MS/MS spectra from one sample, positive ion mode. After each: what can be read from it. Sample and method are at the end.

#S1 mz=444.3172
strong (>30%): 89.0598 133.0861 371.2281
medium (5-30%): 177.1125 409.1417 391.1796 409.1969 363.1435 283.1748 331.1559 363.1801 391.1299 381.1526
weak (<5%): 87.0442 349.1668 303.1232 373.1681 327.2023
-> Likely formula C20H42O9 ([M+NH4]+, ion C20H46NO9+). tR 349 s.
Assigned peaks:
  371.2281: C16H35O9+
  327.2023: C14H31O8+
  283.1748: C12H27O7+
  177.1125: C8H17O4+
  133.0861: C6H13O3+
  89.0598: C4H9O2+
  87.0442: C4H7O2+
Ranked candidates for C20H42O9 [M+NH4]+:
  CC(C)(C)OCCOCCOCCOCCOCCOCCOCCOCCO: 36%
  CCC(C)OCCOCCOCCOCCOCCOCCOCCOCCO: 6%
  none of these: 58%

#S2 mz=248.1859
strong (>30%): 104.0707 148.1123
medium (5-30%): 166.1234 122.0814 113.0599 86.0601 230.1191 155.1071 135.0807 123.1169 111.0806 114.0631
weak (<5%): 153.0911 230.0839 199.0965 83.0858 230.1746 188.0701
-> Composition C12H26NO4+; not identified further. tR 349 s.
Assigned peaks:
  230.1746: C12H24NO3+
  166.1234: C10H16NO+
  155.1071: C9H15O2+
  153.0911: C9H13O2+
  135.0807: C9H11O+
  123.1169: C9H15+
  113.0599: C6H9O2+
  111.0806: C7H11O+
  83.0858: C6H11+

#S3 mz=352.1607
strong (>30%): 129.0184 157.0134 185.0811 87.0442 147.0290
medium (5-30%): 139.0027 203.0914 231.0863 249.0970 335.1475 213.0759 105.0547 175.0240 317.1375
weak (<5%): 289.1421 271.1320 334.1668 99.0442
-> Likely formula C14H22O9 ([M+NH4]+, ion C14H26NO9+). tR 351 s.
Assigned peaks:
  249.0970: C10H17O7+
  231.0863: C10H15O6+
  203.0914: C9H15O5+
  185.0811: C9H13O4+
  175.0240: C6H7O6+
  157.0134: C6H5O5+
  147.0290: C5H7O5+
  129.0184: C5H5O4+
  105.0547: C4H9O3+
  87.0442: C4H7O2+

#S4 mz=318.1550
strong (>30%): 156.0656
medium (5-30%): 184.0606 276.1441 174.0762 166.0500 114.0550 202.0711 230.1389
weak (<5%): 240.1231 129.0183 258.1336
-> Composition C14H24NO7+; not identified further. tR 365 s.
Assigned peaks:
  276.1441: C12H22NO6+
  230.1389: C11H20NO4+
  202.0711: C8H12NO5+
  184.0606: C8H10NO4+
  174.0762: C7H12NO4+
  166.0500: C8H8NO3+
  156.0656: C7H10NO3+
  114.0550: C5H8NO2+

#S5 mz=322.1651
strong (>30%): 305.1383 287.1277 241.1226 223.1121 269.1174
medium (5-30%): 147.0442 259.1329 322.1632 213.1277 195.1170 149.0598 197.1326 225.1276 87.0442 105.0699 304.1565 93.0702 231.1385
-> Composition C17H24NO5+; not identified further. tR 367 s.
Assigned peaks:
  322.1632: C17H24NO5+ precursor
  305.1383: C17H21O5+
  287.1277: C17H19O4+
  269.1174: C17H17O3+
  259.1329: C16H19O3+
  241.1226: C16H17O2+
  231.1385: C15H19O2+
  225.1276: C16H17O+
  223.1121: C16H15O+
  213.1277: C15H17O+
  197.1326: C15H17+
  195.1170: C15H15+
  149.0598: C9H9O2+
  147.0442: C9H7O2+
  105.0699: C8H9+
  93.0702: C7H9+
  87.0442: C4H7O2+

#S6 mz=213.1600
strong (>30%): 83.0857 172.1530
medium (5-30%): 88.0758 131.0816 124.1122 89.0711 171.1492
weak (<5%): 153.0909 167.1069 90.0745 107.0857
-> Likely formula C11H20N2O2 ([M+H]+, ion C11H21N2O2+). tR 332 s.
Assigned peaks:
  171.1492: C9H19N2O+
  153.0909: C9H13O2+
  131.0816: C5H11N2O2+
  124.1122: C8H14N+
  89.0711: C3H9N2O+
  88.0758: C4H10NO+
  83.0857: C6H11+

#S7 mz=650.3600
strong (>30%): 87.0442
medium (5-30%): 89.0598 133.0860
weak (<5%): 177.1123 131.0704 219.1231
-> Likely formula C27H52O16 ([M+NH4]+, ion C27H56NO16+). tR 322 s.
Assigned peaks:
  177.1123: C8H17O4+
  133.0860: C6H13O3+
  131.0704: C6H11O3+
  89.0598: C4H9O2+
  87.0442: C4H7O2+
Ranked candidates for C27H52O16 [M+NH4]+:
  COC(=O)COCCOCCOCCOCCOCCOCCOCCOCCOCCOCCOCCOCC(=O)O: 30%
  none of these: 70%

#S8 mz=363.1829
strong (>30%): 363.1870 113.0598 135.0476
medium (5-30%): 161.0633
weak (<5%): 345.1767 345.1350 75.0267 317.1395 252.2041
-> Unknown. tR 323 s.

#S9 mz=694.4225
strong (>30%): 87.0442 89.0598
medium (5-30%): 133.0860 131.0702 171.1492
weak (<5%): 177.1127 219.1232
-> Likely formula C30H60O16 ([M+NH4]+, ion C30H64NO16+). tR 331 s.
Assigned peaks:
  219.1232: C10H19O5+
  177.1127: C8H17O4+
  133.0860: C6H13O3+
  131.0702: C6H11O3+
  89.0598: C4H9O2+
  87.0442: C4H7O2+
Ranked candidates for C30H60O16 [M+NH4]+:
  CC(=O)OCCOCCOCCOCCOCCOCCOCCOCCOCCOCCOCCOCCOCCOCCO (in silico): 18%
  none of these: 82%

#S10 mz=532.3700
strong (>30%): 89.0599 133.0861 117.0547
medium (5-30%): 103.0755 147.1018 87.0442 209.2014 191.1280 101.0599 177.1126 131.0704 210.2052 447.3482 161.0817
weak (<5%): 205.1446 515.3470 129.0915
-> Likely formula C24H50O11 ([M+NH4]+, ion C24H54NO11+). tR 339 s.
Assigned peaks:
  205.1446: C10H21O4+
  191.1280: C9H19O4+
  177.1126: C8H17O4+
  161.0817: C7H13O4+
  147.1018: C7H15O3+
  133.0861: C6H13O3+
  131.0704: C6H11O3+
  117.0547: C5H9O3+
  103.0755: C5H11O2+
  101.0599: C5H9O2+
  89.0599: C4H9O2+
  87.0442: C4H7O2+
Ranked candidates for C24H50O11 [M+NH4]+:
  COCCOCCOCCOCCOCCOCCOCCOCCOCCOCCOC(C)C: 11%
  none of these: 89%

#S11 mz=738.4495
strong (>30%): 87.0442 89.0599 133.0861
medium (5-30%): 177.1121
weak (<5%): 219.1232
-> Likely formula C32H64O17 ([M+NH4]+, ion C32H68NO17+). tR 338 s.
Assigned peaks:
  177.1121: C8H17O4+
  133.0861: C6H13O3+
  89.0599: C4H9O2+
  87.0442: C4H7O2+
Ranked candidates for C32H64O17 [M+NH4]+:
  CC(=O)OCCOCCOCCOCCOCCOCCOCCOCCOCCOCCOCCOCCOCCOCCOCCO: 44%
  none of these: 56%

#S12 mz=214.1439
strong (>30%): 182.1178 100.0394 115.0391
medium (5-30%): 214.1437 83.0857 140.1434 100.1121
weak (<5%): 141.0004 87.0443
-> Composition C11H20NO3+; not identified further. tR 348 s.
Assigned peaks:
  214.1437: C11H20NO3+ precursor
  182.1178: C10H16NO2+
  140.1434: C9H18N+
  115.0391: C5H7O3+
  100.1121: C6H14N+
  100.0394: C4H6NO2+
  83.0857: C6H11+

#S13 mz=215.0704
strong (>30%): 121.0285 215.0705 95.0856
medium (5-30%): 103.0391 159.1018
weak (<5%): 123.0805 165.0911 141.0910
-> Likely formula C13H10O3 ([M+H]+, ion C13H11O3+). Likely class: Benzene and substituted derivatives. tR 344 s.
Assigned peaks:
  215.0705: C13H11O3+ precursor
  121.0285: C7H5O2+
Ranked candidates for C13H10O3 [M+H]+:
  Phenyl salicylate, O=C(Oc1ccccc1)c1ccccc1O: 15%
  4,4'-Dihydroxybenzophenone, O=C(c1ccc(O)cc1)c1ccc(O)cc1: 10%
  2,4'-Dihydroxybenzophenone, O=C(c1ccc(O)cc1)c1ccccc1O: 5%
  none of these: 70%

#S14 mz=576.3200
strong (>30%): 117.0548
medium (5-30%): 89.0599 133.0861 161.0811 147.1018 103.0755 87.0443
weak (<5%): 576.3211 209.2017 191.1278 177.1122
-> Likely formula C24H46O14 ([M+NH4]+, ion C24H50NO14+). tR 346 s.
Assigned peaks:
  576.3211: C24H50NO14+ precursor
  161.0811: C7H13O4+
  147.1018: C7H15O3+
  133.0861: C6H13O3+
  117.0548: C5H9O3+
  103.0755: C5H11O2+
  89.0599: C4H9O2+
  87.0443: C4H7O2+
Ranked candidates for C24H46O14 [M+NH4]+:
  O=C(O)CCOCCOCCOCCOCCOCCOCCOCCOCCOCCOCCC(=O)O: 24%
  COC(=O)COCCOCCOCCOCCOCCOCCOCCOCCOCCOCC(=O)OC: 22%
  none of these: 54%

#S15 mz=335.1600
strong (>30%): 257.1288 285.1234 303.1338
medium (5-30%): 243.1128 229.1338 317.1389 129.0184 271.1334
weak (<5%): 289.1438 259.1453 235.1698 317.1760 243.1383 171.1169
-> Likely formula C17H22N2O5 ([M+H]+, ion C17H23N2O5+). tR 352 s.
Assigned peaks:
  303.1338: C16H19N2O4+
  285.1234: C16H17N2O3+
  259.1453: C15H19N2O2+
  257.1288: C15H17N2O2+
  243.1128: C14H15N2O2+
  235.1698: C15H23O2+
  229.1338: C14H17N2O+
  129.0184: C5H5O4+

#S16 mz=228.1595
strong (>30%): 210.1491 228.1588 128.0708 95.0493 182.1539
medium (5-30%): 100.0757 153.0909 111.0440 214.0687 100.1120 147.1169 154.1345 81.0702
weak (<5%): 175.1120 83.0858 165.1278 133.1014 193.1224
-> Composition C12H22NO3+; not identified further. tR 332 s.
Assigned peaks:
  228.1588: C12H22NO3+ precursor
  210.1491: C12H20NO2+
  182.1539: C11H20NO+
  175.1120: C12H15O+
  165.1278: C11H17O+
  153.0909: C9H13O2+
  147.1169: C11H15+
  133.1014: C10H13+
  128.0708: C6H10NO2+
  111.0440: C6H7O2+
  100.1120: C6H14N+
  100.0757: C5H10NO+
  95.0493: C6H7O+
  83.0858: C6H11+
  81.0702: C6H9+

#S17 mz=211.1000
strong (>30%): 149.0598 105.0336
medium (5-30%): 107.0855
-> Not annotated. tR 342 s.

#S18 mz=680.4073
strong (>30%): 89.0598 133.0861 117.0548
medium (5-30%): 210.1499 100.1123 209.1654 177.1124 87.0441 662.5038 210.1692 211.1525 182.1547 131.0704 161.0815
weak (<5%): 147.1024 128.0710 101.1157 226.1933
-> Composition C29H62NO16+; not identified further. tR 323 s.
Assigned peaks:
  210.1499: C12H20NO2+
  182.1547: C11H20NO+
  177.1124: C8H17O4+
  161.0815: C7H13O4+
  147.1024: C7H15O3+
  133.0861: C6H13O3+
  131.0704: C6H11O3+
  117.0548: C5H9O3+
  89.0598: C4H9O2+
  87.0441: C4H7O2+

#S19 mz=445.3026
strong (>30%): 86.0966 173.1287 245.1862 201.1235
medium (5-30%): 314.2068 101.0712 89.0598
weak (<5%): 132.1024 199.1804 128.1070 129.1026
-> Likely formula C21H40N4O6 ([M+H]+, ion C21H41N4O6+). tR 330 s.
Assigned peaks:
  314.2068: C15H28N3O4+
  245.1862: C12H25N2O3+
  201.1235: C9H17N2O3+
  199.1804: C11H23N2O+
  173.1287: C8H17N2O2+
  132.1024: C6H14NO2+
  101.0712: C4H9N2O+
  86.0966: C5H12N+

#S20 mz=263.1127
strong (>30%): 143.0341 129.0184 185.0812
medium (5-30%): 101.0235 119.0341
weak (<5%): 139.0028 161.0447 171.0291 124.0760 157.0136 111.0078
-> Likely formula C11H18O7 ([M+H]+, ion C11H19O7+). tR 357 s.
Assigned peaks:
  185.0812: C9H13O4+
  143.0341: C6H7O4+
  129.0184: C5H5O4+
  119.0341: C4H7O4+
  101.0235: C4H5O3+
Ranked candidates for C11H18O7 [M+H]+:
  CCCCOC(=O)CC(O)(CC(=O)OC)C(=O)O (in silico): 5%
  CCCCOC(=O)CC(O)(CC(=O)O)C(=O)OC (in silico): 4%
  CCCOC(=O)CC(O)(CC(=O)OC)C(=O)OC: 3%
  none of these: 88%

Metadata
Source given for the study: environmental samples
Mass spectrometer: Q Exactive
Material: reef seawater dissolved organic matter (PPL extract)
Extract: solid-phase extraction (PPL)
Setting: coral reef, Moorea
Study: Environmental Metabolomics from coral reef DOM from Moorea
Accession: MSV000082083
